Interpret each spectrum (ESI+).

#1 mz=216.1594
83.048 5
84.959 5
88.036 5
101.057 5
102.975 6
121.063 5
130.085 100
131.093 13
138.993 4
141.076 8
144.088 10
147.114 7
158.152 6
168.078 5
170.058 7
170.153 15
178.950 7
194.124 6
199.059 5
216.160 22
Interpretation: Composition C11H22NO3+; not identified further. (p = 0.96). Observed at 2.5 min.
Peaks: 130.085 = C6H12NO2+ (loss of C5H10O); 170.153 = C10H20NO+ (loss of CH2O2); 216.160 = C11H22NO3+ precursor

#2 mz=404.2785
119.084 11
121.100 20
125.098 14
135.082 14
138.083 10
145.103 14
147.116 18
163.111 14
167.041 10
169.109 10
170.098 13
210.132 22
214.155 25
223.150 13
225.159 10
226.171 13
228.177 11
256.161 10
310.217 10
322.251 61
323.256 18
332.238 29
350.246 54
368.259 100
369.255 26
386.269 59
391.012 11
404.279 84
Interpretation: Ion formula probably C24H38NO4+. (p = 0.84). Observed at 5.0 min.
Peaks: 119.084 = C9H11+; 147.116 = C11H15+; 163.111 = C11H15O+; 226.171 = C17H22+•; 310.217 = C21H28NO+ (loss of C3H10O3); 322.251 = C23H32N+ (loss of CH6O4); 332.238 = C24H30N+ (loss of H8O4); 350.246 = C24H32NO+ (loss of 3 H2O); 368.259 = C24H34NO2+ (loss of 2 H2O); 386.269 = C24H36NO3+ (loss of H2O); 404.279 = C24H38NO4+ precursor
Chance of each structure for C24H37NO4 [M+H]+: CC(CCC(=O)O)C1CCC2C3CCC4CC(=O)CCC4(C)C3CC(=O)NC12C (0.14); Flavichalasine G, CC1=CC2C=C(C)C(C)C3C(CC(C)C)NC(=O)C23C(=O)CCC(O)C(O)CC1 (0.06); Flavichalasine B, CC1=CC2C3C(CC(=O)C24C(=O)NC(CC(C)C)C4C1C)CC(O)CCC3(C)O (0.04); none of these (0.76)

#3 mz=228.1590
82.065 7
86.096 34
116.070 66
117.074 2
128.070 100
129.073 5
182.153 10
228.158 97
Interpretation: Likely formula C12H21NO3 ([M+H]+, ion C12H22NO3+). Class: Carboxylic acids and derivatives. (p = 0.88). Observed at 2.4 min.
Peaks: 82.065 = C5H8N+ (loss of C7H14O3); 86.096 = C5H12N+ (loss of C7H10O3); 116.070 = C5H10NO2+ (loss of C7H12O); 128.070 = C6H10NO2+ (loss of C6H12O); 182.153 = C11H20NO+ (loss of CH2O2); 228.158 = C12H22NO3+ precursor

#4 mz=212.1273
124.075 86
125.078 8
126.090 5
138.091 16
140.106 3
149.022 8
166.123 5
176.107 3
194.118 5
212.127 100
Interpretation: Composition C11H18NO3+; not identified further. (p = 1.00). Observed at 2.9 min.
Peaks: 124.075 = C7H10NO+ (loss of C4H8O2); 126.090 = C7H12NO+ (loss of C4H6O2); 138.091 = C8H12NO+ (loss of C3H6O2); 166.123 = C10H16NO+ (loss of CH2O2); 212.127 = C11H18NO3+ precursor

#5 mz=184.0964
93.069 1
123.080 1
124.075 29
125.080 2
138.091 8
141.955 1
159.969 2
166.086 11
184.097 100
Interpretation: Composition C9H14NO3+; not identified further. (p = 1.00). Observed at 2.8 min.
Peaks: 124.075 = C7H10NO+ (loss of C2H4O2); 138.091 = C8H12NO+ (loss of CH2O2); 166.086 = C9H12NO2+ (loss of H2O); 184.097 = C9H14NO3+ precursor

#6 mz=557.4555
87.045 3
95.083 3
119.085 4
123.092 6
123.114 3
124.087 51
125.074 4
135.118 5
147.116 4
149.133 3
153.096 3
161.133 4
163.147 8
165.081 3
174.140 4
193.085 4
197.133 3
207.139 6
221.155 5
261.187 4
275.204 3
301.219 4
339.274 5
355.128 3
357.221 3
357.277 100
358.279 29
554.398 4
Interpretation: Composition C36H61O4+; not identified further. Class: Steroids and steroid derivatives. (p = 0.92). Observed at 9.2 min.
Peaks: 147.116 = C11H15+; 161.133 = C12H17+; 163.147 = C12H19+; 193.085 = C11H13O3+; 357.277 = C24H37O2+

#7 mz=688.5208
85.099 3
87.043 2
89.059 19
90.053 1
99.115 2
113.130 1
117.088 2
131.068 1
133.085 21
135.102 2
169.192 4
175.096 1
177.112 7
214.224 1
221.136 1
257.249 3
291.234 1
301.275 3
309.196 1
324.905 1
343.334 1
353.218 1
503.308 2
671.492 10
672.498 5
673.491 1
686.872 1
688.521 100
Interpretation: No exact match. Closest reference: Polidocanol, CCCCCCCCCCCCOCCOCCOCCOCCOCCOCCOCCOCCOCCO ([M+NH4]+ 600.4681), shifted by +88.0524 (+C4H8O2). Formula C34H70O12, [M+NH4]+. The link is tentative. Observed at 6.6 min.
Peaks: 89.059 = C4H9O2+; 133.085 = C6H13O3+; 135.102 = C6H15O3+; 175.096 = C8H15O4+; 257.249 = C16H33O2+; 301.275 = C21H35N+•; 503.308 = C22H47O12+ (loss of C12H27N); 671.492 = C34H71O12+ (loss of NH3); 688.521 = C34H74NO12+ precursor

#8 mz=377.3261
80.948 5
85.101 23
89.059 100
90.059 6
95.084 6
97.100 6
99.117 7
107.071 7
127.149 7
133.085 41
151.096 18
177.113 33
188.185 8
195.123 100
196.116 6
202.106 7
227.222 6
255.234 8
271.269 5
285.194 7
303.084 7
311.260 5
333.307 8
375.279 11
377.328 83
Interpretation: Likely formula C21H44O5 ([M+H]+, ion C21H45O5+). Class: Organooxygen compounds. (p = 0.96). Observed at 7.0 min.
Peaks: 85.101 = C6H13+; 97.100 = C7H13+; 99.117 = C7H15+; 151.096 = C6H15O4+; 195.123 = C8H19O5+ (loss of C13H26); 377.328 = C21H45O5+ precursor
Chance of each structure for C21H44O5 [M+H]+: 2-[2-[2-(2-tridecoxyethoxy)ethoxy]ethoxy]ethanol, CCCCCCCCCCCCCOCCOCCOCCOCCO (0.43); 2-[2-[2-[2-(11-methyldodecoxy)ethoxy]ethoxy]ethoxy]ethanol, CC(C)CCCCCCCCCCOCCOCCOCCOCCO (0.05); none of these (0.52)

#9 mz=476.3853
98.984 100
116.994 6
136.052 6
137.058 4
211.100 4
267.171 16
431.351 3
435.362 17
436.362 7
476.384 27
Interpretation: Composition C26H55NO4P+; not identified further. (p = 0.97). Observed at 8.9 min.
Peaks: 98.984 = H4O4P+; 267.171 = C12H28O4P+; 476.384 = C26H55NO4P+ precursor

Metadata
Source: Homo sapiens
MS platform: maXis impact HD
Preparation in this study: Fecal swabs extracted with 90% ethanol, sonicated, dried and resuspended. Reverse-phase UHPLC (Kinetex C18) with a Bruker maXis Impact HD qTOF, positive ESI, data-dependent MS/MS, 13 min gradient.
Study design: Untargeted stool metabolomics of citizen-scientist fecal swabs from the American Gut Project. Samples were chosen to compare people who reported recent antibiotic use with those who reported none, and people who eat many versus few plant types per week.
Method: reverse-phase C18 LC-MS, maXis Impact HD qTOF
Material: stool (fecal swab)
Extract: 90% ethanol-water
Dataset: American Gut Phase 1 - Metabolomics
Keywords: human, stool, fecal, metabolome
Repository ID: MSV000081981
